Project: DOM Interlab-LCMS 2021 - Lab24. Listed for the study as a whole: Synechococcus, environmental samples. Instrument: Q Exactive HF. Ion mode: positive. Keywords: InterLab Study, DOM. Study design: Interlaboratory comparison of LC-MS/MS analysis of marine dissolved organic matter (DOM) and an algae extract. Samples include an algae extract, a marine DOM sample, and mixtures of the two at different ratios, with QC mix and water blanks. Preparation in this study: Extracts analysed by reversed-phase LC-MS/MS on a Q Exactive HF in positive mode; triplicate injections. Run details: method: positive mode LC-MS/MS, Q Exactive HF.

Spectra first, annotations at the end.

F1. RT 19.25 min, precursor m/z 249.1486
249.1487 999 C15H21O3+ (precursor)
231.1743 50
231.1382 791 C15H19O2+ loss of H2O
218.1473 44
217.1227 89 C14H17O2+ loss of CH4O
213.1276 63 C15H17O+ loss of 2 H2O
203.1434 59 C14H19O+ loss of CH2O2
193.0861 72 C11H13O3+ loss of C4H8
189.1638 34
189.1274 97 C13H17O+ loss of C2H4O2
189.0914 62 C12H13O2+ loss of C3H8O
185.1324 43 C14H17+ loss of CH2O2 + H2O
181.1224 26
179.0704 291 C10H11O3+ loss of C5H10
175.1483 36 C13H19+ loss of C2H2O3
175.1117 45 C12H15O+ loss of C3H6O2
175.0755 62 C11H11O2+ loss of C4H10O
163.1119 27
161.1326 42 C12H17+ loss of C3H4O3
161.0964 62 C11H13O+ loss of C4H8O2
157.1013 32
151.0755 30
145.1012 29
137.1326 48 C10H17+
137.0599 41 C8H9O2+
135.1169 50 C10H15+
133.1012 29
121.1012 134 C9H13+
119.0855 38 C9H11+
113.0234 40 C5H5O3+
109.1013 27
107.0856 31
95.0855 51 C7H11+
93.0699 34 C7H9+
81.0699 49 C6H9+
59.0494 38 C3H7O+
F2. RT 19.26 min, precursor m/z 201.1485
201.1484 129 C11H21O3+ (precursor)
187.1333 75 C10H19O3+ loss of CH2
169.1224 999 C10H17O2+ loss of CH4O
165.1276 34
151.1119 367 C10H15O+ loss of CH6O2
151.0757 52
147.1170 61 C11H15+ loss of 3 H2O
145.1015 42
141.1275 167 C9H17O+ loss of C2H4O2
141.0910 57 C8H13O2+ loss of C3H8O
137.1326 162 C10H17+ loss of CH2O2 + H2O
137.0600 66
133.1013 911 C10H13+ loss of CH8O3
127.0754 77 C7H11O2+ loss of C4H10O
123.1169 403 C9H15+ loss of C2H6O3
123.0806 59 C8H11O+ loss of C3H10O2
113.0961 43 C7H13O+ loss of C4H8O2
113.0597 50 C6H9O2+ loss of C5H12O
109.1013 823 C8H13+ loss of C3H8O3
109.0649 85 C7H9O+ loss of C4H12O2
107.0856 226 C8H11+ loss of C3H10O3
105.0700 101 C8H9+ loss of C3H12O3
101.0598 60 C5H9O2+
95.0856 108 C7H11+
93.0700 92 C7H9+
91.0543 108 C7H7+
85.0649 47 C5H9O+
85.0284 61 C4H5O2+
83.0855 52 C6H11+
83.0492 44 C5H7O+
81.0699 340 C6H9+
71.0493 56 C4H7O+
69.0700 134 C5H9+
67.0544 129 C5H7+
57.0338 47 C3H5O+
55.0545 51 C4H7+
F3. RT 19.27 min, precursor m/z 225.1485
225.1488 923 C13H21O3+ (precursor)
207.1747 184
207.1381 504 C13H19O2+ loss of H2O
197.1900 273
197.1538 999 C12H21O2+ loss of CO
193.1225 869 C12H17O2+ loss of CH4O
189.1638 199
179.1794 337
179.1430 344 C12H19O+ loss of CH2O2
179.1065 158 C11H15O2+ loss of C2H6O
175.1482 177
175.1120 263 C12H15O+ loss of CH6O2
165.1277 530 C11H17O+ loss of C2H4O2
165.0913 207 C10H13O2+ loss of C3H8O
161.1324 280 C12H17+ loss of CH2O2 + H2O
151.1482 171 C11H19+ loss of C2H2O3
151.1118 398 C10H15O+ loss of C3H6O2
149.1326 222 C11H17+ loss of C2H4O3
147.1169 748 C11H15+ loss of C2H6O3
137.1326 177 C10H17+ loss of C3H4O3
137.0963 228 C9H13O+ loss of C4H8O2
133.1012 449 C10H13+ loss of C3H8O3
123.1168 370 C9H15+
123.0805 468 C8H11O+
121.1013 770 C9H13+
119.0857 406 C9H11+
109.1013 577 C8H13+
107.0855 225 C8H11+
105.0700 164 C8H9+
97.1013 165 C7H13+
95.0856 505 C7H11+
83.0856 512 C6H11+
81.0699 323 C6H9+
71.0492 158 C4H7O+
69.0700 330 C5H9+
57.0702 190 C4H9+
F4. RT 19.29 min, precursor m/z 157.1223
157.1225 357 C9H17O2+ (precursor)
143.0703 50
142.0778 88
139.1118 801 C9H15O+ loss of H2O
139.0754 552
129.0912 56 C7H13O2+ loss of C2H4
129.0699 70
125.0963 113 C8H13O+ loss of CH4O
121.1013 549 C9H13+ loss of 2 H2O
121.0648 60
115.0755 39
111.1169 373 C8H15+ loss of CH2O2
111.0805 450 C7H11O+ loss of C2H6O
111.0442 60
101.0597 38
101.0236 40
99.0806 50 C6H11O+ loss of C3H6O
97.1013 714 C7H13+ loss of C2H4O2
97.0649 476 C6H9O+ loss of C3H8O
95.0856 272 C7H11+ loss of C2H6O2
95.0493 46 C6H7O+ loss of C3H10O
93.0700 442 C7H9+ loss of C2H8O2
83.0856 307 C6H11+ loss of C3H6O2
83.0492 131 C5H7O+ loss of C4H10O
83.0129 51
81.0699 332 C6H9+ loss of C3H8O2
79.0543 165 C6H7+ loss of C3H10O2
71.0857 44 C5H11+ loss of C4H6O2
71.0493 60 C4H7O+ loss of C5H10O
69.0700 999 C5H9+ loss of C4H8O2
67.0544 73 C5H7+ loss of C4H10O2
59.0495 40 C3H7O+ loss of C6H10O
57.0702 70 C4H9+
57.0338 53 C3H5O+
55.0546 294 C4H7+
55.0183 52 C3H3O+
F5. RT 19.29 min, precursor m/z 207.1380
207.1381 999 C13H19O2+ (precursor)
189.1639 267
189.1274 196 C13H17O+ loss of H2O
189.0909 25
179.1432 135 C12H19O+ loss of CO
175.1117 27 C12H15O+ loss of CH4O
175.0754 45
171.1169 54 C13H15+ loss of 2 H2O
165.1274 228 C11H17O+ loss of C2H2O
165.0913 38 C10H13O2+ loss of C3H6
161.1326 280 C12H17+ loss of CH2O2
161.0961 39 C11H13O+ loss of C2H6O
151.1120 36 C10H15O+ loss of C3H4O
151.0758 60 C9H11O2+ loss of C4H8
149.1326 47 C11H17+ loss of C2H2O2
149.0963 45 C10H13O+ loss of C3H6O
147.1169 218 C11H15+ loss of C2H4O2
147.0805 165 C10H11O+ loss of C3H8O
137.0598 42 C8H9O2+ loss of C5H10
135.1168 152 C10H15+ loss of C3H4O2
133.1014 234 C10H13+ loss of C3H6O2
125.0600 25 C7H9O2+ loss of C6H10
123.1168 84 C9H15+ loss of C4H4O2
123.0804 41 C8H11O+ loss of C5H8O
121.1012 100 C9H13+ loss of C4H6O2
121.0650 27 C8H9O+ loss of C5H10O
119.0857 124 C9H11+ loss of C4H8O2
109.1013 100 C8H13+ loss of C5H6O2
109.0649 31 C7H9O+ loss of C6H10O
107.0855 78 C8H11+
105.0700 96 C8H9+
95.0856 59 C7H11+
95.0492 25 C6H7O+
93.0699 56 C7H9+
91.0543 43 C7H7+
81.0699 72 C6H9+
F6. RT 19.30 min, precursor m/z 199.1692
199.1693 328 C12H23O2+ (precursor)
181.1588 395 C12H21O+ loss of H2O
181.1224 279
167.1433 71 C11H19O+ loss of CH4O
167.1066 136
163.1482 671 C12H19+ loss of 2 H2O
157.1013 105
153.1640 67 C11H21+ loss of CH2O2
149.1326 108 C11H17+ loss of CH6O2
149.0963 184
139.1118 292 C9H15O+ loss of C3H8O
139.0755 126
135.1169 133 C10H15+ loss of C2H8O2
131.0854 103
125.0962 147 C8H13O+ loss of C4H10O
123.1168 139 C9H15+ loss of C3H8O2
123.0804 82
121.1012 515 C9H13+ loss of C3H10O2
113.0959 87 C7H13O+ loss of C5H10O
111.1169 804 C8H15+ loss of C4H8O2
111.0805 169 C7H11O+ loss of C5H12O
109.1012 111 C8H13+ loss of C4H10O2
107.0855 289 C8H11+ loss of C4H12O2
97.1012 577 C7H13+
97.0649 201 C6H9O+
95.0856 207 C7H11+
93.0700 265 C7H9+
85.0648 80 C5H9O+
83.0856 535 C6H11+
81.0699 232 C6H9+
79.0544 75 C6H7+
71.0857 120 C5H11+
69.0700 999 C5H9+
67.0544 68 C5H7+
57.0702 223 C4H9+
55.0545 213 C4H7+
F7. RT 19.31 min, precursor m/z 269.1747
269.1745 964 C15H25O4+ (precursor)
251.2003 161
251.1640 239 C15H23O3+ loss of H2O
237.1485 734 C14H21O3+ loss of CH4O
233.1536 148 C15H21O2+ loss of 2 H2O
223.1693 317 C14H23O2+ loss of CH2O2
219.1382 341 C14H19O2+ loss of CH6O2
213.1122 999 C11H17O4+ loss of C4H8
209.1535 387 C13H21O2+ loss of C2H4O2
209.1172 954 C12H17O3+ loss of C3H8O
195.1376 203 C12H19O2+ loss of C3H6O2
195.1017 369 C11H15O3+ loss of C4H10O
191.1431 644 C13H19O+ loss of C2H6O3
181.0859 419 C10H13O3+ loss of C5H12O
173.1325 523 C13H17+ loss of C2H8O4
163.1481 178 C12H19+
153.0911 504 C9H13O2+
149.1324 255 C11H17+
149.0964 127 C10H13O+
145.1012 140 C11H13+
139.0756 257 C8H11O2+
135.1167 197 C10H15+
135.0806 194 C9H11O+
131.0856 147 C10H11+
125.0598 164 C7H9O2+
123.1168 121 C9H15+
123.0806 135 C8H11O+
121.1014 272 C9H13+
119.0855 140 C9H11+
111.0441 473 C6H7O2+
109.1011 224 C8H13+
107.0856 268 C8H11+
95.0856 292 C7H11+
81.0699 182 C6H9+
69.0700 139 C5H9+
57.0702 256 C4H9+
F8. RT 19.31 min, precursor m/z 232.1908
218.1469 36
215.1644 190 C12H23O3+ loss of NH3
201.1487 210 C11H21O3+ loss of CH5N
183.1381 851 C11H19O2+ loss of CH7NO
182.1621 22
172.1413 21
165.1275 800 C11H17O+ loss of CH9NO2
164.1516 85
158.1258 30
155.1429 79 C10H19O+ loss of C2H7NO2
147.1169 247 C11H15+ loss of CH11NO3
140.1153 66
137.1326 999 C10H17+ loss of C2H9NO3
107.0856 29
105.0701 23
95.0856 291 C7H11+
81.0700 423 C6H9+
69.0700 32
67.0544 60 C5H7+
F9. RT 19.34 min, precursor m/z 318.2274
304.1752 20
301.2009 104 C16H29O5+ loss of NH3
269.1749 446 C15H25O4+ loss of CH7NO
255.1593 56 C14H23O4+ loss of C2H9NO
251.1638 30
237.1486 254 C14H21O3+ loss of C2H11NO2
225.1849 82 C14H25O2+ loss of C2H7NO3
223.1693 999 C14H23O2+ loss of C2H9NO3
219.1381 105 C14H19O2+ loss of C2H13NO3
209.1535 58 C13H21O2+
201.1276 29
193.1588 190 C13H21O+
191.1431 439 C13H19O+
175.1483 117 C13H19+
173.1326 545 C13H17+
163.1481 36
153.0910 57 C9H13O2+
149.1325 61 C11H17+
147.1167 40 C11H15+
131.0855 36
111.0441 85 C6H7O2+
109.1012 40 C8H13+
107.0856 44 C8H11+
95.0856 61 C7H11+
81.0699 40 C6H9+
67.0544 26
F10. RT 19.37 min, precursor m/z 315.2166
297.2059 51 C17H29O4+ loss of H2O
297.1849 68
297.1480 44
283.1904 999 C16H27O4+ loss of CH4O
283.1328 39
269.1898 33
265.1799 369 C16H25O3+ loss of CH6O2
255.1382 53
247.1694 88 C16H23O2+ loss of CH8O3
241.1222 56
237.1851 205 C15H25O2+ loss of C2H6O3
237.1274 34
229.1583 49 C16H21O+ loss of CH10O4
219.1741 52 C15H23O+ loss of C2H8O4
216.9388 51
211.1481 64 C16H19+
209.1902 154 C14H25O+
201.1638 57 C15H21+
195.1745 152 C13H23O+
191.1793 35
187.1482 49 C14H19+
167.1065 51 C10H15O2+
153.0910 48 C9H13O2+
149.1325 35
149.0963 41 C10H13O+
145.1014 43 C11H13+
135.1169 56 C10H15+
133.1011 46 C10H13+
125.0598 37
121.1013 67 C9H13+
111.0441 97 C6H7O2+
109.1011 41 C8H13+
107.0856 39
95.0855 51 C7H11+
93.0699 43 C7H9+
81.0699 47 C6H9+
F11. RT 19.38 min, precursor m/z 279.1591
279.1576 141 C16H23O4+ (precursor)
261.1846 63
261.1488 30
247.1324 49 C15H19O3+ loss of CH4O
233.1902 25
229.1223 28
223.1327 34
219.1383 62 C14H19O2+ loss of C2H4O2
205.1221 25
205.0859 32
201.1273 35
191.1066 31
187.1119 30
177.1277 20
174.9527 34
173.1326 40
167.1069 22
167.0340 28
159.1168 33
149.0961 25
149.0234 999 C8H5O3+
145.1014 25
135.1168 25
135.0805 24
133.1013 25
121.1012 33
119.0858 21
109.1012 25
107.0855 27
95.0854 23
93.0699 22
81.0699 26
57.0702 56 C4H9+
F12. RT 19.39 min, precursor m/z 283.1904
283.1905 999 C16H27O4+ (precursor)
265.2159 137
265.1801 619 C16H25O3+ loss of H2O
251.1642 288 C15H23O3+ loss of CH4O
247.1686 208 C16H23O2+ loss of 2 H2O
237.1855 286 C15H25O2+ loss of CH2O2
233.1538 298 C15H21O2+ loss of CH6O2
223.1690 322 C14H23O2+ loss of C2H4O2
223.1118 210
209.1901 286 C14H25O+ loss of C2H2O3
205.1590 192 C14H21O+ loss of C2H6O3
205.1231 143 C13H17O2+ loss of C3H10O2
195.1745 219 C13H23O+ loss of C3H4O3
187.1482 149 C14H19+ loss of C2H8O4
181.1223 146 C11H17O2+
177.1641 176 C13H21+
167.1069 150 C10H15O2+
163.1484 140 C12H19+
163.1119 139 C11H15O+
159.1171 150
149.1326 219 C11H17+
149.0963 277 C10H13O+
145.1015 150 C11H13+
137.1328 137 C10H17+
135.1171 254 C10H15+
125.0599 128 C7H9O2+
123.1168 238 C9H15+
121.1012 308 C9H13+
111.0442 224 C6H7O2+
109.1012 374 C8H13+
107.0857 174 C8H11+
97.1013 127 C7H13+
97.0649 133 C6H9O+
95.0856 302 C7H11+
83.0855 224 C6H11+
81.0699 210 C6H9+

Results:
F1 (249.1486): Likely formula C15H20O3 ([M+H]+, ion C15H21O3+).
F2 (201.1485): Likely formula C11H20O3 ([M+H]+, ion C11H21O3+).
Ranked candidates for C11H20O3 [M+H]+: Methyl 9-oxodecanoate, COC(=O)CCCCCCCC(C)=O, p=0.12; methyl (2S,4S,6R)-2,4,6-trimethyl-7-oxoheptanoate, COC(=O)C(C)CC(C)CC(C)C=O, p=0.05; none of these, p=0.83
F3 (225.1485): The ion is C13H21O3+.
Ranked candidates for C13H20O3 [M+H]+: Methyl jasmonate, CCC=CCC1C(=O)CCC1CC(=O)OC, p=0.19; none of these, p=0.81
F4 (157.1223): The ion is C9H17O2+.
F5 (207.1380): The ion is C13H19O2+.
F6 (199.1692): The ion is C12H23O2+.
F7 (269.1747): The ion is C15H25O4+.
F8 (232.1908): The ion is C12H26NO3+. Likely class: Fatty Acyls.
F9 (318.2274): The ion is C16H32NO5+.
F10 (315.2166): Likely formula C17H30O5 ([M+H]+, ion C17H31O5+).
F11 (279.1591): The ion is C16H23O4+. Likely class: Benzene and substituted derivatives. May be an in-source fragment.
F12 (283.1904): The ion is C16H27O4+.
